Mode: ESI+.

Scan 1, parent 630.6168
252.2690 ... 5 "C17H34N+", 264.2687 ... 56 "C18H34N+", 282.2796 ... 8 "C18H36NO+", 586.5926 ... 3 "C40H76NO+", 600.6061 ... 2, 604.5406 ... 2, 604.6021 ... 44 "C40H78NO2+", 612.6057 ... 8 "C42H78NO+", 630.6177 ... 100 "precursor".
Result: Ion formula C42H80NO2+; adduct and structure open. Likely class: Sphingolipids. Confidence 1.00. Observed at 8.4 min.

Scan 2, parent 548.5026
107.0501 ... 6 "C7H7O+", 149.0601 ... 36 "C9H9O2+", 163.1121 ... 6 "C11H15O+", 167.0705 ... 22 "C9H11O3+", 205.1235 ... 3, 219.1740 ... 3, 419.3528 ... 83 "C27H47O3+", 475.4150 ... 100 "C31H55O3+", 492.4050 ... 6, 531.4770 ... 12 "C35H63O3+", 548.5042 ... 73 "precursor".
Result: Ion formula C35H66NO3+; adduct and structure open. Likely class: Fatty Acyls. Confidence 1.00. Observed at 8.2 min.

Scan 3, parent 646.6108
250.2521 ... 3, 262.2537 ... 31 "C18H32N+", 264.2691 ... 6 "C18H34N+", 280.2640 ... 5 "C18H34NO+", 287.2350 ... 4, 341.3068 ... 7 "C21H41O3+", 598.5927 ... 2, 602.5901 ... 2, 603.5333 ... 3, 610.5903 ... 9 "C42H76NO+", 628.6022 ... 100 "C42H78NO2+", 638.5736 ... 2, 643.5777 ... 22, 646.6107 ... 34 "precursor".
Result: Ion formula C42H80NO3+; adduct and structure open. Likely class: Sphingolipids. Confidence 0.99. Observed at 8.1 min.

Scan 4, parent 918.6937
184.0735 ... 15 "C5H15NO4P+", 271.2418 ... 1 "C20H31+", 289.2552 ... 2, 341.3066 ... 12 "C21H41O3+", 363.2896 ... 7 "C23H39O3+", 495.2655 ... 1, 496.2717 ... 2, 552.3329 ... 2, 608.3942 ... 2, 629.5511 ... 14 "C41H73O4+", 647.5593 ... 8 "C41H75O5+", 664.4575 ... 9, 664.5878 ... 18 "C41H78NO5+", 918.6937 ... 100 "precursor".
Result: [M+H]+ of PC 46:6, C54H96NO8P (rule-based lipid annotation). Sum composition; the individual chains are not resolved. Observed at 8.3 min.

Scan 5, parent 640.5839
252.2686 ... 3, 264.2687 ... 34 "C18H34N+", 282.2793 ... 5 "C18H36NO+", 292.3014 ... 2, 313.2742 ... 3, 339.2895 ... 59 "C21H39O3+", 341.3052 ... 58 "C21H41O3+", 367.3210 ... 3, 574.5917 ... 2, 586.5885 ... 8, 604.6034 ... 62, 605.5497 ... 100 "C39H73O4+", 619.5241 ... 4, 622.6086 ... 14, 623.5588 ... 11 "C39H75O5+", 640.5858 ... 59 "precursor".
Result: Ion formula C39H78NO5+; adduct and structure open. Likely class: Glycerolipids. Confidence 1.00. Observed at 8.4 min.

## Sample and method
Method: QTOF positive mode
Run type: pooled QC
Project: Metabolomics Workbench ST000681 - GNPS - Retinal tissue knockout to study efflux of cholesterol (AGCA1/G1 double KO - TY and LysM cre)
Tags: Metabolomics Workbench, ST000681, MS analysis
